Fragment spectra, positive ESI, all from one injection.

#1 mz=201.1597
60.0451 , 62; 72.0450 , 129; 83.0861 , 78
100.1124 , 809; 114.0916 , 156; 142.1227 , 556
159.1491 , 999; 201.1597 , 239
Neutral formula C10H20N2O2 ([M+H]+); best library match N,n'-diacetyl-1,6-diaminohexane, SMILES C(CCCNC(C)=O)CCNC(C)=O. It comes off at 2.4 min.
Assigned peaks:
- m/z 60.0451 C2H6NO+ (loss of C8H15NO)
- m/z 72.0450 C3H6NO+ (loss of C7H15NO)
- m/z 83.0861 C6H11+ (loss of C4H10N2O2)
- m/z 100.1124 C6H14N+ (loss of C4H7NO2)
- m/z 142.1227 C8H16NO+ (loss of C2H5NO)
- m/z 159.1491 C8H19N2O+ (loss of C2H2O)
- m/z 201.1597 C10H21N2O2+ precursor

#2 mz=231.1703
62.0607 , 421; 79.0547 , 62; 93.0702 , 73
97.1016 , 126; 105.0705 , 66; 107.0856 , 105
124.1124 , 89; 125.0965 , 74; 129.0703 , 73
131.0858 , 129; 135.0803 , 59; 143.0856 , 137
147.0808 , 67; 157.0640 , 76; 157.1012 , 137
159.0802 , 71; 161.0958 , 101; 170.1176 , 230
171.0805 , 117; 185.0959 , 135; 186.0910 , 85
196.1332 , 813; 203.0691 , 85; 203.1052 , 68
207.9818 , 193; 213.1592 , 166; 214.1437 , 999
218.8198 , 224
C11H23N2O3+; most likely C11H22N2O3 as [M+H]+. No structure assigned. It comes off at 2.3 min.
Candidates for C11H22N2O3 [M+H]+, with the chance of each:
- N'-(2-hydroxyethyl)nonanediamide, NC(=O)CCCCCCCC(=O)NCCO (52%)
- other (48%)
Assigned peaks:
- m/z 62.0607 C2H8NO+ (loss of C9H15NO2)
- m/z 79.0547 C6H7+ (loss of C5H16N2O3)
- m/z 93.0702 C7H9+ (loss of C4H14N2O3)
- m/z 97.1016 C7H13+ (loss of C4H10N2O3)
- m/z 105.0705 C8H9+ (loss of C3H14N2O3)
- m/z 107.0856 C8H11+ (loss of C3H12N2O3)
- m/z 124.1124 C8H14N+ (loss of C3H9NO3)
- m/z 125.0965 C8H13O+ (loss of C3H10N2O2)
- m/z 131.0858 C10H11+ (loss of CH12N2O3)
- m/z 135.0803 C9H11O+ (loss of C2H12N2O2)
- m/z 170.1176 C9H16NO2+ (loss of C2H7NO)
- m/z 196.1332 C11H18NO2+ (loss of H2O + NH3)
- m/z 214.1437 C11H20NO3+ (loss of NH3)

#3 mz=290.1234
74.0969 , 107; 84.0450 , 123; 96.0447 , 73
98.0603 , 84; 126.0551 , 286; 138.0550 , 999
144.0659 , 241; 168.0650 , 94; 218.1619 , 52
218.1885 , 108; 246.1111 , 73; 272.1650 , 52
Ion formula C12H20NO7+; adduct and structure open. It comes off at 2.3 min.
Candidates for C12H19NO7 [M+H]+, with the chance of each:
- C=C(C)C(=O)OC1OC(CO)C(O)C(O)C1NC(C)=O (13%)
- CC(=O)N(C(=O)C1CC1)C1C(O)OC(CO)C(O)C1O (in silico) (4%)
- C=C(C)C(=O)OCC1OC(O)C(NC(C)=O)C(O)C1O (3%)
- other (80%)
Assigned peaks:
- m/z 74.0969 C4H12N+
- m/z 84.0450 C4H6NO+
- m/z 96.0447 C5H6NO+ (loss of C7H14O6)
- m/z 98.0603 C5H8NO+ (loss of C7H12O6)
- m/z 126.0551 C6H8NO2+ (loss of C6H12O5)
- m/z 138.0550 C7H8NO2+ (loss of C5H12O5)
- m/z 144.0659 C6H10NO3+ (loss of C6H10O4)
- m/z 168.0650 C8H10NO3+ (loss of C4H10O4)

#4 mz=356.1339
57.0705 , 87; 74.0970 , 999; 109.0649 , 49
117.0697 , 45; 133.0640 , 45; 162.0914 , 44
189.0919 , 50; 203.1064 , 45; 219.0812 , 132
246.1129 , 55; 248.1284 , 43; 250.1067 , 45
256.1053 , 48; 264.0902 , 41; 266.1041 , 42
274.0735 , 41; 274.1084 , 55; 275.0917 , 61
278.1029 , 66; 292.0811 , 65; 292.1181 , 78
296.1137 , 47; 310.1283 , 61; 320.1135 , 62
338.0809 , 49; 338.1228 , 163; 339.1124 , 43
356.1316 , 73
Ion formula C16H22NO8+; adduct and structure open. It comes off at 2.4 min.
Assigned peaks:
- m/z 57.0705 C4H9+
- m/z 74.0970 C4H12N+
- m/z 109.0649 C7H9O+
- m/z 117.0697 C9H9+
- m/z 162.0914 C10H12NO+ (loss of C6H10O7)
- m/z 189.0919 C12H13O2+ (loss of C4H9NO6)
- m/z 203.1064 C13H15O2+ (loss of C3H7NO6)
- m/z 246.1129 C14H16NO3+ (loss of C2H6O5)
- m/z 248.1284 C14H18NO3+ (loss of C2H4O5)
- m/z 274.1084 C15H16NO4+ (loss of CH6O4)
- m/z 275.0917 C15H15O5+ (loss of CH7NO3)
- m/z 278.1029 C14H16NO5+ (loss of C2H6O3)
- m/z 292.1181 C15H18NO5+ (loss of CH2O2 + H2O)
- m/z 296.1137 C14H18NO6+ (loss of C2H4O2)
- m/z 310.1283 C15H20NO6+ (loss of CH2O2)
- m/z 320.1135 C16H18NO6+ (loss of 2 H2O)
- m/z 356.1316 C16H22NO8+ precursor

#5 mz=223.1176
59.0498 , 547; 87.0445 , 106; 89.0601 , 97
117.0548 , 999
C9H19O6+; most likely C9H18O6 as [M+H]+. No structure assigned. It comes off at 2.1 min.
Candidates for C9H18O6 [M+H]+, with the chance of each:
- methyl 2-[2-[2-(2-hydroxyethoxy)ethoxy]ethoxy]acetate, COC(=O)COCCOCCOCCO (22%)
- 2-[2-(2-hydroxyethoxy)ethoxy]ethyl 2-methoxyacetate, COCC(=O)OCCOCCOCCO (12%)
- other (66%)
Assigned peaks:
- m/z 59.0498 C3H7O+ (loss of C6H12O5)
- m/z 87.0445 C4H7O2+ (loss of C5H12O4)
- m/z 89.0601 C4H9O2+ (loss of C5H10O4)
- m/z 117.0548 C5H9O3+ (loss of C4H10O3)

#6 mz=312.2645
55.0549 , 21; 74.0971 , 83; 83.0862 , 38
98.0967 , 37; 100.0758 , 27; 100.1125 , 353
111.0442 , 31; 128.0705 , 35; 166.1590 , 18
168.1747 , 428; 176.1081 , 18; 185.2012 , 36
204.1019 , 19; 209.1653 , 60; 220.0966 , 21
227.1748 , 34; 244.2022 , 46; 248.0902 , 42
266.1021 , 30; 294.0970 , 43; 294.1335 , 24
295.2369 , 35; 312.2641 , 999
Ion formula probably C17H34N3O2+. It comes off at 2.1 min.
Assigned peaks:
- m/z 55.0549 C4H7+
- m/z 74.0971 C4H12N+
- m/z 83.0862 C6H11+
- m/z 98.0967 C6H12N+
- m/z 100.0758 C5H10NO+
- m/z 100.1125 C6H14N+
- m/z 111.0442 C6H7O2+
- m/z 128.0705 C6H10NO2+ (loss of C11H24N2)
- m/z 166.1590 C11H20N+ (loss of C6H14N2O2)
- m/z 168.1747 C11H22N+ (loss of C6H12N2O2)
- m/z 185.2012 C11H25N2+ (loss of C6H9NO2)
- m/z 209.1653 C12H21N2O+ (loss of C5H13NO)
- m/z 244.2022 C12H26N3O2+ (loss of C5H8)
- m/z 312.2641 C17H34N3O2+ precursor

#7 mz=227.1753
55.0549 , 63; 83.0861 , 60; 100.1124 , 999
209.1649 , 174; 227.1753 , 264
Ion formula C12H23N2O2+; adduct and structure open. It comes off at 2.4 min.
Assigned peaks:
- m/z 55.0549 C4H7+ (loss of C8H16N2O2)
- m/z 83.0861 C6H11+ (loss of C6H12N2O2)
- m/z 100.1124 C6H14N+ (loss of C6H9NO2)
- m/z 209.1649 C12H21N2O+ (loss of H2O)
- m/z 227.1753 C12H23N2O2+ precursor

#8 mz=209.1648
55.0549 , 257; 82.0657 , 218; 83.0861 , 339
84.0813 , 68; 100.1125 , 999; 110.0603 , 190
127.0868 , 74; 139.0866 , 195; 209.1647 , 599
Ion formula C12H21N2O+; adduct and structure open. It comes off at 2.2 min.
Assigned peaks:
- m/z 55.0549 C4H7+ (loss of C8H14N2O)
- m/z 82.0657 C5H8N+ (loss of C7H13NO)
- m/z 83.0861 C6H11+ (loss of C6H10N2O)
- m/z 84.0813 C5H10N+ (loss of C7H11NO)
- m/z 100.1125 C6H14N+ (loss of C6H7NO)
- m/z 110.0603 C6H8NO+ (loss of C6H13N)
- m/z 127.0868 C6H11N2O+ (loss of C6H10)
- m/z 139.0866 C7H11N2O+ (loss of C5H10)
- m/z 209.1647 C12H21N2O+ precursor

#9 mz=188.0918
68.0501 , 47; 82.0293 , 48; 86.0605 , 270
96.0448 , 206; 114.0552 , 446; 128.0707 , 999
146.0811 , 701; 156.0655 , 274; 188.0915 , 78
Ion formula C8H14NO4+; adduct and structure open. It comes off at 2.1 min.
Assigned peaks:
- m/z 68.0501 C4H6N+ (loss of C4H8O4)
- m/z 82.0293 C4H4NO+ (loss of C4H10O3)
- m/z 86.0605 C4H8NO+ (loss of C4H6O3)
- m/z 96.0448 C5H6NO+ (loss of C3H8O3)
- m/z 114.0552 C5H8NO2+ (loss of C3H6O2)
- m/z 128.0707 C6H10NO2+ (loss of C2H4O2)
- m/z 146.0811 C6H12NO3+ (loss of C2H2O)
- m/z 156.0655 C7H10NO3+ (loss of CH4O)
- m/z 188.0915 C8H14NO4+ precursor

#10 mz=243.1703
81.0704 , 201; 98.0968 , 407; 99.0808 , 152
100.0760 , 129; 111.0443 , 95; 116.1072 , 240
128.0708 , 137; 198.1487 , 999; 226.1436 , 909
Ion formula C12H23N2O3+; adduct and structure open. It comes off at 2.3 min.
Candidates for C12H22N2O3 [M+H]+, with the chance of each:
- NC(=O)CCCCC(=O)NCCCCCC=O (in silico) (11%)
- other (89%)
Assigned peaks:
- m/z 81.0704 C6H9+ (loss of C6H14N2O3)
- m/z 98.0968 C6H12N+ (loss of C6H11NO3)
- m/z 99.0808 C6H11O+ (loss of C6H12N2O2)
- m/z 100.0760 C5H10NO+ (loss of C7H13NO2)
- m/z 111.0443 C6H7O2+ (loss of C6H16N2O)
- m/z 116.1072 C6H14NO+ (loss of C6H9NO2)
- m/z 128.0708 C6H10NO2+ (loss of C6H13NO)
- m/z 198.1487 C11H20NO2+ (loss of CH3NO)
- m/z 226.1436 C12H20NO3+ (loss of NH3)

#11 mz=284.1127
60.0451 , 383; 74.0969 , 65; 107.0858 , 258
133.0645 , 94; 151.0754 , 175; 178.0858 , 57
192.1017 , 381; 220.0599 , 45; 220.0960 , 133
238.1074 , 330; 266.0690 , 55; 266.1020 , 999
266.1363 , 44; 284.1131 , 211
C13H18NO6+; most likely C13H17NO6 as [M+H]+. No structure assigned. It comes off at 2.5 min.
Assigned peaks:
- m/z 60.0451 C2H6NO+
- m/z 74.0969 C4H12N+
- m/z 107.0858 C8H11+ (loss of C5H7NO6)
- m/z 133.0645 C9H9O+ (loss of C4H9NO5)
- m/z 151.0754 C9H11O2+ (loss of C4H7NO4)
- m/z 178.0858 C10H12NO2+ (loss of C3H6O4)
- m/z 192.1017 C11H14NO2+ (loss of C2H4O4)
- m/z 238.1074 C12H16NO4+ (loss of CH2O2)
- m/z 266.1020 C13H16NO5+ (loss of H2O)
- m/z 284.1131 C13H18NO6+ precursor

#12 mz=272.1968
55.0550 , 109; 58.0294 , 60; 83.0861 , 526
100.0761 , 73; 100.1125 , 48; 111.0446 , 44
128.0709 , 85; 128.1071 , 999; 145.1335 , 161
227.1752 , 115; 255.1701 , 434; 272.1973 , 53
Ion formula C13H26N3O3+; adduct and structure open. It comes off at 2.4 min.
Assigned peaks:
- m/z 55.0550 C4H7+
- m/z 58.0294 C2H4NO+
- m/z 83.0861 C6H11+ (loss of C7H15N3O3)
- m/z 100.0761 C5H10NO+ (loss of C8H16N2O2)
- m/z 100.1125 C6H14N+ (loss of C7H12N2O3)
- m/z 111.0446 C6H7O2+ (loss of C7H19N3O)
- m/z 128.0709 C6H10NO2+ (loss of C7H16N2O)
- m/z 128.1071 C7H14NO+ (loss of C6H12N2O2)
- m/z 145.1335 C7H17N2O+ (loss of C6H9NO2)
- m/z 227.1752 C12H23N2O2+ (loss of CH3NO)
- m/z 255.1701 C13H23N2O3+ (loss of NH3)
- m/z 272.1973 C13H26N3O3+ precursor

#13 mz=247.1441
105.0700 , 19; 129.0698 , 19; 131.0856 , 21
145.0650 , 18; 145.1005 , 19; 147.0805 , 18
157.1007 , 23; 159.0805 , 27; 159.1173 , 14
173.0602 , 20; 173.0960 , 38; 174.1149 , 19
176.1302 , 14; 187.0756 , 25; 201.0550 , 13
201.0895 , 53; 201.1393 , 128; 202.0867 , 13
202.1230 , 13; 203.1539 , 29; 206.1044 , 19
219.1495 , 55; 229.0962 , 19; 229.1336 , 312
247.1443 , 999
Ion formula C14H19N2O2+; adduct and structure open. It comes off at 2.3 min.
Assigned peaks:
- m/z 105.0700 C8H9+ (loss of C6H10N2O2)
- m/z 129.0698 C10H9+ (loss of C4H10N2O2)
- m/z 131.0856 C10H11+ (loss of C4H8N2O2)
- m/z 145.0650 C10H9O+ (loss of C4H10N2O)
- m/z 147.0805 C10H11O+ (loss of C4H8N2O)
- m/z 157.1007 C12H13+ (loss of C2H6N2O2)
- m/z 159.0805 C11H11O+ (loss of C3H8N2O)
- m/z 159.1173 C12H15+ (loss of C2H4N2O2)
- m/z 173.0602 C11H9O2+ (loss of C3H10N2)
- m/z 173.0960 C12H13O+ (loss of C2H6N2O)
- m/z 187.0756 C12H11O2+ (loss of C2H8N2)
- m/z 201.1393 C13H17N2+ (loss of CH2O2)
- m/z 202.0867 C12H12NO2+ (loss of C2H7N)
- m/z 202.1230 C13H16NO+ (loss of CH3NO)
- m/z 203.1539 C13H19N2+ (loss of CO2)
- m/z 219.1495 C13H19N2O+ (loss of CO)
- m/z 229.1336 C14H17N2O+ (loss of H2O)
- m/z 247.1443 C14H19N2O2+ precursor

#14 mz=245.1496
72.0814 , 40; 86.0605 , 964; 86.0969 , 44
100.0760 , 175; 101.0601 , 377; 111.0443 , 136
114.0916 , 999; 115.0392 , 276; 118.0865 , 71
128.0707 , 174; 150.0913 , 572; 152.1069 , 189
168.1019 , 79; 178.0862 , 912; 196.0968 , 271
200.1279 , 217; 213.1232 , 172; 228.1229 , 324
Ion formula C11H21N2O4+; adduct and structure open. It comes off at 2.1 min.
Assigned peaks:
- m/z 72.0814 C4H10N+ (loss of C7H11NO4)
- m/z 86.0605 C4H8NO+ (loss of C7H13NO3)
- m/z 86.0969 C5H12N+ (loss of C6H9NO4)
- m/z 100.0760 C5H10NO+ (loss of C6H11NO3)
- m/z 101.0601 C5H9O2+ (loss of C6H12N2O2)
- m/z 111.0443 C6H7O2+ (loss of C5H14N2O2)
- m/z 114.0916 C6H12NO+ (loss of C5H9NO3)
- m/z 115.0392 C5H7O3+ (loss of C6H14N2O)
- m/z 118.0865 C5H12NO2+ (loss of C6H9NO2)
- m/z 128.0707 C6H10NO2+ (loss of C5H11NO2)
- m/z 150.0913 C9H12NO+ (loss of C2H9NO3)
- m/z 152.1069 C9H14NO+ (loss of C2H7NO3)
- m/z 168.1019 C9H14NO2+ (loss of C2H7NO2)
- m/z 178.0862 C10H12NO2+ (loss of CH9NO2)
- m/z 196.0968 C10H14NO3+ (loss of CH7NO)
- m/z 200.1279 C10H18NO3+ (loss of CH3NO)
- m/z 213.1232 C10H17N2O3+ (loss of CH4O)
- m/z 228.1229 C11H18NO4+ (loss of NH3)

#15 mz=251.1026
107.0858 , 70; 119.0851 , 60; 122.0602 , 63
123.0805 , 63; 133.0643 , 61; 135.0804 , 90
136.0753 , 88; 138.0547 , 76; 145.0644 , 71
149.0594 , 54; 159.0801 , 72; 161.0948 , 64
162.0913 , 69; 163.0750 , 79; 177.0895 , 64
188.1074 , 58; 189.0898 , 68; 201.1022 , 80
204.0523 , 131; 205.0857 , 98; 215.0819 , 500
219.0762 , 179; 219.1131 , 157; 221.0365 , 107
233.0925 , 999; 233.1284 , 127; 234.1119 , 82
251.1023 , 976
Ion formula C12H15N2O4+; adduct and structure open. It comes off at 2.1 min.
Assigned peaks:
- m/z 107.0858 C8H11+ (loss of C4H4N2O4)
- m/z 119.0851 C9H11+ (loss of C3H4N2O4)
- m/z 122.0602 C7H8NO+ (loss of C5H7NO3)
- m/z 123.0805 C8H11O+ (loss of C4H4N2O3)
- m/z 133.0643 C9H9O+ (loss of C3H6N2O3)
- m/z 135.0804 C9H11O+ (loss of C3H4N2O3)
- m/z 136.0753 C8H10NO+ (loss of C4H5NO3)
- m/z 138.0547 C7H8NO2+ (loss of C5H7NO2)
- m/z 145.0644 C10H9O+ (loss of C2H6N2O3)
- m/z 149.0594 C9H9O2+ (loss of C3H6N2O2)
- m/z 159.0801 C11H11O+ (loss of CH4N2O3)
- m/z 162.0913 C10H12NO+ (loss of C2H3NO3)
- m/z 163.0750 C10H11O2+ (loss of C2H4N2O2)
- m/z 215.0819 C12H11N2O2+ (loss of 2 H2O)
- m/z 219.0762 C11H11N2O3+ (loss of CH4O)
- m/z 233.0925 C12H13N2O3+ (loss of H2O)
- m/z 251.1023 C12H15N2O4+ precursor

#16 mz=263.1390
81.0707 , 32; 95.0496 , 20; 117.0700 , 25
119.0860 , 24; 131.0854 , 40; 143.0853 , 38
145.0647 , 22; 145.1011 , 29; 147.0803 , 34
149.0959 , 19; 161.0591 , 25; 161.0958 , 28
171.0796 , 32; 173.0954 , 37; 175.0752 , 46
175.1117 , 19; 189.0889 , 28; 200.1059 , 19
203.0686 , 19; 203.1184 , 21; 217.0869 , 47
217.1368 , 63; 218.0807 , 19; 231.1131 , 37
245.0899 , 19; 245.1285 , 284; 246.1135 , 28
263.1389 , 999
Ion formula C14H19N2O3+; adduct and structure open. May be an in-source fragment. It comes off at 2.1 min.
Assigned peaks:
- m/z 81.0707 C6H9+ (loss of C8H10N2O3)
- m/z 95.0496 C6H7O+ (loss of C8H12N2O2)
- m/z 117.0700 C9H9+ (loss of C5H10N2O3)
- m/z 119.0860 C9H11+ (loss of C5H8N2O3)
- m/z 131.0854 C10H11+ (loss of C4H8N2O3)
- m/z 143.0853 C11H11+ (loss of C3H8N2O3)
- m/z 145.0647 C10H9O+ (loss of C4H10N2O2)
- m/z 145.1011 C11H13+ (loss of C3H6N2O3)
- m/z 147.0803 C10H11O+ (loss of C4H8N2O2)
- m/z 149.0959 C10H13O+ (loss of C4H6N2O2)
- m/z 161.0591 C10H9O2+ (loss of C4H10N2O)
- m/z 161.0958 C11H13O+ (loss of C3H6N2O2)
- m/z 175.0752 C11H11O2+ (loss of C3H8N2O)
- m/z 175.1117 C12H15O+ (loss of C2H4N2O2)
- m/z 203.1184 C12H15N2O+ (loss of C2H4O2)
- m/z 217.0869 C13H13O3+ (loss of CH6N2)
- m/z 231.1131 C13H15N2O2+ (loss of CH4O)
- m/z 245.1285 C14H17N2O2+ (loss of H2O)
- m/z 246.1135 C14H16NO3+ (loss of NH3)
- m/z 263.1389 C14H19N2O3+ precursor

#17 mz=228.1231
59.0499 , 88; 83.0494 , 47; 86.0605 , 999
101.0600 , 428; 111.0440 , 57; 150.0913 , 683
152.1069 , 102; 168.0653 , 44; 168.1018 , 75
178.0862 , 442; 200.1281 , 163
Ion formula C11H18NO4+; adduct and structure open. It comes off at 2.1 min.
Assigned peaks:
- m/z 59.0499 C3H7O+ (loss of C8H11NO3)
- m/z 83.0494 C5H7O+ (loss of C6H11NO3)
- m/z 86.0605 C4H8NO+ (loss of C7H10O3)
- m/z 101.0600 C5H9O2+ (loss of C6H9NO2)
- m/z 111.0440 C6H7O2+ (loss of C5H11NO2)
- m/z 150.0913 C9H12NO+ (loss of C2H6O3)
- m/z 152.1069 C9H14NO+ (loss of C2H4O3)
- m/z 168.0653 C8H10NO3+ (loss of C3H8O)
- m/z 168.1018 C9H14NO2+ (loss of C2H4O2)
- m/z 178.0862 C10H12NO2+ (loss of CH6O2)
- m/z 200.1281 C10H18NO3+ (loss of CO)

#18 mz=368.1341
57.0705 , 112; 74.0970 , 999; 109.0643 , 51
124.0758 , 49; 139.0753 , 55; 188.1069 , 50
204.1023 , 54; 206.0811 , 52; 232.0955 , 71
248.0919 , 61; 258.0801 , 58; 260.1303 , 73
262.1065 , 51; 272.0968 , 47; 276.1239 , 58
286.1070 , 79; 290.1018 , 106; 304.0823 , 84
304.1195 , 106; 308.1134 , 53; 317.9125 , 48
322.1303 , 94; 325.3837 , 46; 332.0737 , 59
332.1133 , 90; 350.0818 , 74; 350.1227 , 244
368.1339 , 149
Ion formula C17H22NO8+; adduct and structure open. It comes off at 2.4 min.
Assigned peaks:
- m/z 57.0705 C4H9+
- m/z 74.0970 C4H12N+
- m/z 109.0643 C7H9O+
- m/z 124.0758 C7H10NO+
- m/z 139.0753 C8H11O2+
- m/z 188.1069 C12H14NO+ (loss of C5H8O7)
- m/z 204.1023 C12H14NO2+ (loss of C5H8O6)
- m/z 206.0811 C11H12NO3+ (loss of C6H10O5)
- m/z 248.0919 C13H14NO4+ (loss of C4H8O4)
- m/z 276.1239 C15H18NO4+ (loss of C2H4O4)
- m/z 304.0823 C15H14NO6+ (loss of C2H8O2)
- m/z 304.1195 C16H18NO5+ (loss of CH2O2 + H2O)
- m/z 308.1134 C15H18NO6+ (loss of C2H4O2)
- m/z 322.1303 C16H20NO6+ (loss of CH2O2)
- m/z 332.1133 C17H18NO6+ (loss of 2 H2O)
- m/z 368.1339 C17H22NO8+ precursor

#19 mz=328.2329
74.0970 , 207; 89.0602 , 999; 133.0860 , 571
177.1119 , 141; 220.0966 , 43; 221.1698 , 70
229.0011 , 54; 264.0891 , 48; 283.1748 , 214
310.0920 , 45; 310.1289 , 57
Ion formula C14H34NO7+; adduct and structure open. It comes off at 2.2 min.
Assigned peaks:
- m/z 89.0602 C4H9O2+
- m/z 133.0860 C6H13O3+ (loss of C8H21NO4)
- m/z 177.1119 C8H17O4+ (loss of C6H17NO3)

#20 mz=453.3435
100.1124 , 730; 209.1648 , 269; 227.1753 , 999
Ion formula C24H45N4O4+; adduct and structure open. It comes off at 2.2 min.
Assigned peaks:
- m/z 100.1124 C6H14N+
- m/z 209.1648 C12H21N2O+
- m/z 227.1753 C12H23N2O2+

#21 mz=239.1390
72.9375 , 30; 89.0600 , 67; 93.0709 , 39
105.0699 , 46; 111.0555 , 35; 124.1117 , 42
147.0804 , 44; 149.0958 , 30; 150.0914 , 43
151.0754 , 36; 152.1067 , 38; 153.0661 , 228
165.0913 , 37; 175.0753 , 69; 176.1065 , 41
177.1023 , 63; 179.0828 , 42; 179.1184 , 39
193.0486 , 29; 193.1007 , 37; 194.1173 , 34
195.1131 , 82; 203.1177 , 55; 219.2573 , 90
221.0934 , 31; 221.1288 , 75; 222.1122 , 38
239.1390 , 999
Ion formula C12H19N2O3+; adduct and structure open. It comes off at 2.1 min.
Assigned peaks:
- m/z 93.0709 C7H9+ (loss of C5H10N2O3)
- m/z 105.0699 C8H9+ (loss of C4H10N2O3)
- m/z 111.0555 C5H7N2O+ (loss of C7H12O2)
- m/z 124.1117 C8H14N+ (loss of C4H5NO3)
- m/z 147.0804 C10H11O+ (loss of C2H8N2O2)
- m/z 149.0958 C10H13O+ (loss of C2H6N2O2)
- m/z 150.0914 C9H12NO+ (loss of C3H7NO2)
- m/z 151.0754 C9H11O2+ (loss of C3H8N2O)
- m/z 152.1067 C9H14NO+ (loss of C3H5NO2)
- m/z 153.0661 C7H9N2O2+ (loss of C5H10O)
- m/z 165.0913 C10H13O2+ (loss of C2H6N2O)
- m/z 175.0753 C11H11O2+ (loss of CH8N2O)
- m/z 176.1065 C11H14NO+ (loss of CH5NO2)
- m/z 177.1023 C10H13N2O+ (loss of C2H6O2)
- m/z 179.0828 C9H11N2O2+ (loss of C3H8O)
- m/z 179.1184 C10H15N2O+ (loss of C2H4O2)
- m/z 194.1173 C11H16NO2+ (loss of CH3NO)
- m/z 195.1131 C10H15N2O2+ (loss of C2H4O)
- m/z 203.1177 C12H15N2O+ (loss of 2 H2O)
- m/z 221.1288 C12H17N2O2+ (loss of H2O)
- m/z 222.1122 C12H16NO3+ (loss of NH3)
- m/z 239.1390 C12H19N2O3+ precursor

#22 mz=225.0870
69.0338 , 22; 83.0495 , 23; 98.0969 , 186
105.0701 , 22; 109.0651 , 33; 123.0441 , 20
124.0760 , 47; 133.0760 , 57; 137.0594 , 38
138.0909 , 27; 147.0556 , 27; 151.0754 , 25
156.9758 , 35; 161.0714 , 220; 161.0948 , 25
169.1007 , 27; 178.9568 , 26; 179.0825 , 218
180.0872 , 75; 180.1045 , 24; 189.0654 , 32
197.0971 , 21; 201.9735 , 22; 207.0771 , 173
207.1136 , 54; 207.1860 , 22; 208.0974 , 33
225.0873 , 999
Ion formula C10H13N2O4+; adduct and structure open. It comes off at 2.4 min.
Candidates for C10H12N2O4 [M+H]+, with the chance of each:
- 3-[5-(2-carboxyethyl)pyrazin-2-yl]propanoic acid, O=C(O)CCc1cnc(CCC(=O)O)cn1 (20%)
- other (80%)
Assigned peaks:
- m/z 69.0338 C4H5O+ (loss of C6H8N2O3)
- m/z 83.0495 C5H7O+ (loss of C5H6N2O3)
- m/z 105.0701 C8H9+ (loss of C2H4N2O4)
- m/z 109.0651 C7H9O+ (loss of C3H4N2O3)
- m/z 123.0441 C7H7O2+ (loss of C3H6N2O2)
- m/z 124.0760 C7H10NO+ (loss of C3H3NO3)
- m/z 133.0760 C8H9N2+ (loss of C2H4O4)
- m/z 137.0594 C8H9O2+ (loss of C2H4N2O2)
- m/z 138.0909 C8H12NO+ (loss of C2HNO3)
- m/z 147.0556 C8H7N2O+ (loss of C2H6O3)
- m/z 151.0754 C9H11O2+ (loss of CH2N2O2)
- m/z 161.0714 C9H9N2O+ (loss of CH2O2 + H2O)
- m/z 179.0825 C9H11N2O2+ (loss of CH2O2)
- m/z 189.0654 C10H9N2O2+ (loss of 2 H2O)
- m/z 207.0771 C10H11N2O3+ (loss of H2O)
- m/z 225.0873 C10H13N2O4+ precursor

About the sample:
Source given for the study: environmental samples
Acquired on: Q Exactive
Preparation in this study: PPL solid-phase extraction of seawater DOM; stored at -80 C for two months; untargeted LC-MS/MS in positive mode on Q Exactive.
Material: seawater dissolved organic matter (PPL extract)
Setting: shipboard incubation experiment
Method: LC-MS/MS positive mode, Q Exactive
Project: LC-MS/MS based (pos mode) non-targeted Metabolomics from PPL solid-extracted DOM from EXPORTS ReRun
Keywords: dom, EXPORTS, Marine Metabolomics
